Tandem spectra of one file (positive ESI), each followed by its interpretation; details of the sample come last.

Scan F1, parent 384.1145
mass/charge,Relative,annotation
384.1156,102,precursor
337.2962,29,
281.3126,39,
253.0738,188,
252.0719,1000,C9H10N5O4+ (*n1cnc2c(NC(CC(=O)O)C(=O)O)ncnc21)
234.0621,232,C9H8N5O3+
206.0638,23,
192.0487,20,
188.0549,41,C7H10NO5+
162.0773,100,C7H8N5+
113.1304,55,
57.0328,52,C3H5O+
43.0183,60,
Assignment: S-N6-succinyladenosine, C14H17N5O8, [M+H]+, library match (level 2). SMILES O=C(O)CC(Nc1ncnc2c1ncn2C1OC(CO)C(O)C1O)C(=O)O. (Nucleosides, nucleotides, and analogues / Purine nucleosides). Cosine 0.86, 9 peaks.

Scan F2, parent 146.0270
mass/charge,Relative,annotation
146.0266,65,precursor
105.0004,54,C3H5O2S+ (C2H3N lost)
100.0216,1000,C4H6NS+ (CH2O2 lost)
87.0439,115,C4H7O2+ (CHNS lost)
86.9900,124,C3H3OS+ (C2H5NO lost)
86.0307,32,
85.0287,44,C4H5O2+ (CH3NS lost)
82.0303,29,
77.0046,26,
60.0802,67,
60.0444,22,
59.9903,21,
58.9955,935,C2H3S+ (C3H5NO2 lost)
58.0656,42,C3H8N+ (C2O2S lost)
56.0498,69,C3H6N+ (C2H2O2S lost)
55.0551,46,
45.0345,65,
44.0499,25,
43.0188,90,
42.0346,110,C2H4N+
Assignment: Ion formula C5H8NO2S+; adduct and structure open. Class: Carboxylic acids and derivatives.

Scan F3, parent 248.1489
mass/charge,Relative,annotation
230.1372,1000,C11H20NO4+ (H2O lost)
203.1507,47,
184.0946,41,
165.0883,79,
162.0216,46,
158.8688,45,
158.1174,66,C8H16NO2+ (C3H6O3 lost)
128.1067,74,C7H14NO+
127.0384,141,C6H7O3+
116.0177,127,
100.1094,43,
99.0434,151,C5H7O2+
98.0957,75,C6H12N+
96.9369,45,
88.1113,143,C5H14N+
86.0964,341,C5H12N+
85.0880,64,
85.0279,70,C4H5O2+
82.0645,69,C5H8N+
61.0294,55,
60.0441,42,C2H6NO+
57.0334,123,C3H5O+
56.0487,62,C3H6N+
55.0177,51,C3H3O+
53.0377,50,C4H5+
44.0497,136,C2H6N+
43.0162,42,
41.0392,89,C3H5+
Assignment: Likely formula C11H21NO5 ([M+H]+, ion C11H22NO5+).
Candidates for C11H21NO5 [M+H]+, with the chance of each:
  OCC1OC(O)(CN2CCCCC2)C(O)C1O: 36%
  2-(hydroxymethyl)-6-piperidin-1-yloxane-3,4,5-triol, OCC1OC(N2CCCCC2)C(O)C(O)C1O: 10%
  OCC1(O)OC(CN2CCCCC2)C(O)C1O: 5%
  OCC1OC(O)C(N2CCCCC2)C(O)C1O (in silico): 4%
  something else: 45%

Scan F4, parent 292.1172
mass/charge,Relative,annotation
292.1143,395,precursor
256.0888,88,
246.1098,146,
244.0972,174,C14H14NO3+ (CH4O2 lost)
228.1009,68,C14H14NO2+ (CH2O2 + H2O lost)
226.8280,133,
202.0862,219,C12H12NO2+ (C3H6O3 lost)
199.0726,71,
198.0892,236,C10H14O4+•
171.0831,161,
170.0977,73,
160.0600,1000,C6H10NO4+
143.0582,517,
132.0658,909,C5H10NO3+
131.0475,274,
120.0810,178,C8H10N+
117.0691,79,C9H9+
115.0614,84,
112.0398,639,C5H6NO2+
105.0718,89,
102.0534,238,
97.0281,550,C5H5O2+
91.0538,427,C7H7+
86.0575,201,
74.0588,123,C3H8NO+
56.0216,98,
55.9343,67,
46.0287,124,CH4NO+
Assignment: Level 4: C15H17NO5 | [M+H]+.

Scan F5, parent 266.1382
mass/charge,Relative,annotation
266.1379,65,precursor
220.8767,36,
207.0652,44,C11H11O4+ (C3H9N lost)
204.8718,23,
196.0339,33,
165.8619,28,
136.0711,70,
136.0562,81,
131.0537,40,
130.0484,120,
120.0785,25,
104.9808,38,
85.0285,1000,C4H5O2+
60.0813,225,C3H10N+
44.0487,36,
Assignment: Ion formula C14H20NO4+; adduct and structure open.

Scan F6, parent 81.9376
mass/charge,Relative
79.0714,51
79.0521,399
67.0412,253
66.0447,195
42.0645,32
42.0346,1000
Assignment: Unassigned.

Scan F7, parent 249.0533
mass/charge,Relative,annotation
231.8639,43,
212.9428,217,
204.1446,74,
203.2160,56,
203.0477,873,C7H11N2O3S+ (CH2O2 lost)
198.9306,46,
175.1469,104,
175.0491,35,
162.0209,635,C5H8NO3S+ (C3H5NO2 lost)
158.8648,150,
157.0519,76,
147.0018,103,
146.0269,929,C5H8NO2S+
144.0144,375,
128.0186,264,
118.0315,184,C4H8NOS+
116.0171,159,C4H6NOS+
114.9825,128,
110.0699,78,
102.0370,53,C4H8NS+
100.0217,1000,C4H6NS+
90.0550,140,C3H8NO2+
88.0395,383,C3H6NO2+
88.0189,119,
86.0302,77,
84.0798,202,C5H10N+
58.9950,173,C2H3S+
44.0494,173,C2H6N+
Assignment: Likely formula C8H12N2O5S ([M+H]+, ion C8H13N2O5S+). Class: Carboxylic acids and derivatives.
Candidates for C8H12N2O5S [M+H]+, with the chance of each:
  CC1(C(=O)O)NC(C(=O)NCC(=O)O)CS1 (in silico): 17%
  O=C(O)CNC(=O)C1CSCC(C(=O)O)N1 (in silico): 3%
  something else: 80%

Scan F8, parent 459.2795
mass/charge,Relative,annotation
177.1104,46,
133.0853,592,C6H13O3+
89.0595,1000,C4H9O2+
87.0454,59,
45.0341,473,C2H5O+
Assignment: Ion formula C20H43O11+; adduct and structure open. Class: Organooxygen compounds.

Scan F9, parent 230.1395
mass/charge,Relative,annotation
230.1381,976,precursor
212.1256,123,
156.0988,101,
152.1059,197,C9H14NO+ (C2H6O3 lost)
142.0868,81,C7H12NO2+ (C4H8O2 lost)
142.0495,80,C6H8NO3+ (C5H12O lost)
128.1069,473,C7H14NO+
128.0711,87,C6H10NO2+
110.0953,90,C7H12N+
98.0966,1000,C6H12N+
97.0289,96,C5H5O2+
95.0836,209,
86.0962,739,C5H12N+
85.0281,76,C4H5O2+
84.9580,75,
82.0656,84,C5H8N+
72.0446,355,C3H6NO+
70.0651,82,C4H8N+
69.0694,259,C5H9+
69.0332,135,C4H5O+
56.0499,122,C3H6N+
55.0174,87,C3H3O+
45.0345,143,
44.0501,186,C2H6N+
43.0540,88,C3H7+
43.0179,86,C2H3O+
42.0343,151,C2H4N+
41.0386,133,C3H5+
Assignment: Ion formula C11H20NO4+; adduct and structure open.

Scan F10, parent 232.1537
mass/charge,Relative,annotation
232.1557,29,precursor
183.9404,43,
173.0794,44,C8H13O4+ (C3H9N lost)
171.0369,39,
130.9236,46,
85.0286,1000,C4H5O2+
71.0481,28,
60.0810,169,C3H10N+
51.9402,46,
43.0554,102,
Assignment: Ion formula C11H22NO4+; adduct and structure open. Class: Fatty Acyls.

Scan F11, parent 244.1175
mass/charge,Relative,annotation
244.1140,192,
198.1114,1000,C10H16NO3+ (CH2O2 lost)
196.0947,186,
185.0534,105,
170.0233,130,
154.0874,247,
150.0910,352,C9H12NO+ (C2H6O4 lost)
143.0556,116,
141.0103,189,
137.0585,178,C8H9O2+
133.0616,150,
127.0376,113,C6H7O3+
126.0900,112,C7H12NO+
124.0755,131,C7H10NO+
122.0604,96,C7H8NO+
118.0853,85,C5H12NO2+
117.0528,89,
112.0394,904,C5H6NO2+
98.9730,127,
97.0281,659,C5H5O2+
84.0437,546,C4H6NO+
81.0339,81,C5H5O+
80.0466,88,
72.0802,342,C4H10N+
72.0447,147,C3H6NO+
67.0531,134,C5H7+
57.0331,102,C3H5O+
43.0175,113,C2H3O+
Assignment: Ion formula C11H18NO5+; adduct and structure open.

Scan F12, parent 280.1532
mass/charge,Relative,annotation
280.1533,575,precursor
263.0106,164,
262.9024,27,
222.0846,86,
219.8293,97,
217.0177,33,
216.9863,172,
215.8283,184,
171.8574,184,
156.0644,289,C7H10NO3+
137.0959,29,
126.9437,24,
95.0851,312,C7H11+
91.0541,398,C7H7+
85.0283,1000,C4H5O2+
81.0701,168,C6H9+
60.0816,184,
Assignment: Ion formula C15H22NO4+; adduct and structure open.

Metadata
Organism or sample type: Homo sapiens
Mass spectrometer: 6545 Q-TOF LC/MS
Study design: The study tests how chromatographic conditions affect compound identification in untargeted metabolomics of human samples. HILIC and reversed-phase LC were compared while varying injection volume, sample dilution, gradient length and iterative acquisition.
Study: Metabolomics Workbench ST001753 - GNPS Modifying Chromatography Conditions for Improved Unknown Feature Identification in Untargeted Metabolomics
Keywords: GNPS
